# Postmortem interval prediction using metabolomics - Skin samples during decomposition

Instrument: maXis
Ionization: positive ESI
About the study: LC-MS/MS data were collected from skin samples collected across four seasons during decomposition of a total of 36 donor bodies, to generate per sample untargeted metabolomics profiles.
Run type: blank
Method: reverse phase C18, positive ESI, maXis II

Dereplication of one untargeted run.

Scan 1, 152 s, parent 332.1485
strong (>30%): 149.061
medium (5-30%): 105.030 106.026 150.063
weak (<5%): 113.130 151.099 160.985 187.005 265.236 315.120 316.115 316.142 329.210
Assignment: Diethylene glycol dibenzoate, O=C(OCCOCCOC(=O)c1ccccc1)c1ccccc1; C18H18O5, [M+NH4]+. No standard was run. Likely class: Benzene and substituted derivatives. (p = 0.95).
Annotated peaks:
- m/z 149.061 C9H9O2+
Structure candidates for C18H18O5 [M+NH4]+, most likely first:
- Diethylene glycol dibenzoate, O=C(OCCOCCOC(=O)c1ccccc1)c1ccccc1 (0.95)
- other (0.05)

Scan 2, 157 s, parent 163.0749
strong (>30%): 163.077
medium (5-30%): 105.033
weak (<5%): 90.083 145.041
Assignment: The ion is C10H11O2+. Possibly formed in the source. (p = 0.90).
Annotated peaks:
- m/z 105.033 C7H5O+ loss of C3H6O
- m/z 163.077 C10H11O2+ (precursor)

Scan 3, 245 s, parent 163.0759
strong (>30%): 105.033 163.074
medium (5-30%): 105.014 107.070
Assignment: The ion is C10H11O2+. (p = 0.99).
Annotated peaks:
- m/z 105.033 C7H5O+ loss of C3H6O
- m/z 163.074 C10H11O2+ (precursor)
Structure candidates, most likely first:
- Benzoylacetone, CC(=O)CC(=O)c1ccccc1 as [M+H]+ (0.23)
- Allyl benzoate, C=CCOC(=O)c1ccccc1 as [M+H]+ (0.10)
- 3-hydroxypropyl benzoate, O=C(OCCCO)c1ccccc1 as [M+H-H2O]+ (0.09)
- other (0.58)

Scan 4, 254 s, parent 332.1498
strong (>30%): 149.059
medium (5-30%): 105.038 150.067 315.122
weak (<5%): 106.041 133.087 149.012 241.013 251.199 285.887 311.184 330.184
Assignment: Diethylene glycol dibenzoate, O=C(OCCOCCOC(=O)c1ccccc1)c1ccccc1; C18H18O5, [M+NH4]+. No standard was run. Likely class: Benzene and substituted derivatives. (p = 0.95).
Annotated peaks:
- m/z 149.059 C9H9O2+
- m/z 315.122 C18H19O5+ loss of NH3
Structure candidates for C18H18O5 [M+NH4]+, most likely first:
- Diethylene glycol dibenzoate, O=C(OCCOCCOC(=O)c1ccccc1)c1ccccc1 (0.95)
- other (0.05)

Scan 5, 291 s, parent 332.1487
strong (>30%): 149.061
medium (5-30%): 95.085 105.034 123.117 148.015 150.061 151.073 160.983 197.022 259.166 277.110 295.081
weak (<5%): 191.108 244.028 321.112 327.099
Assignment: Diethylene glycol dibenzoate, O=C(OCCOCCOC(=O)c1ccccc1)c1ccccc1; C18H18O5, [M+NH4]+. No standard was run. Likely class: Benzene and substituted derivatives. (p = 0.93).
Annotated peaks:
- m/z 95.085 C7H11+
- m/z 105.034 C7H5O+ benzoyl
- m/z 123.117 C9H15+
- m/z 149.061 C9H9O2+
- m/z 191.108 C12H15O2+
Structure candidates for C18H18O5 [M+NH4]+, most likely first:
- Diethylene glycol dibenzoate, O=C(OCCOCCOC(=O)c1ccccc1)c1ccccc1 (0.93)
- other (0.07)

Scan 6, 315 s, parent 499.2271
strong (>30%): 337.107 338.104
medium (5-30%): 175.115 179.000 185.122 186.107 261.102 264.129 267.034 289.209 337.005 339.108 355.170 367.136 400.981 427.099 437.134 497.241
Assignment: C26H36NaO8+; most likely C13H18O4 as [2M+Na]+. No structure assigned. Likely class: Benzene and substituted derivatives. Another ion of the same compound would help confirm this. (p = 0.93).
Annotated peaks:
- m/z 337.107 C18H18NaO5+

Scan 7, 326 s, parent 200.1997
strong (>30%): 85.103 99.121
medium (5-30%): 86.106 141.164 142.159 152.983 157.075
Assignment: The ion is C12H26NO+. (p = 0.99).
Annotated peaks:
- m/z 85.103 C6H13+
- m/z 141.164 C10H21+ loss of C2H5NO
- m/z 142.159 C9H20N+ loss of C3H6O
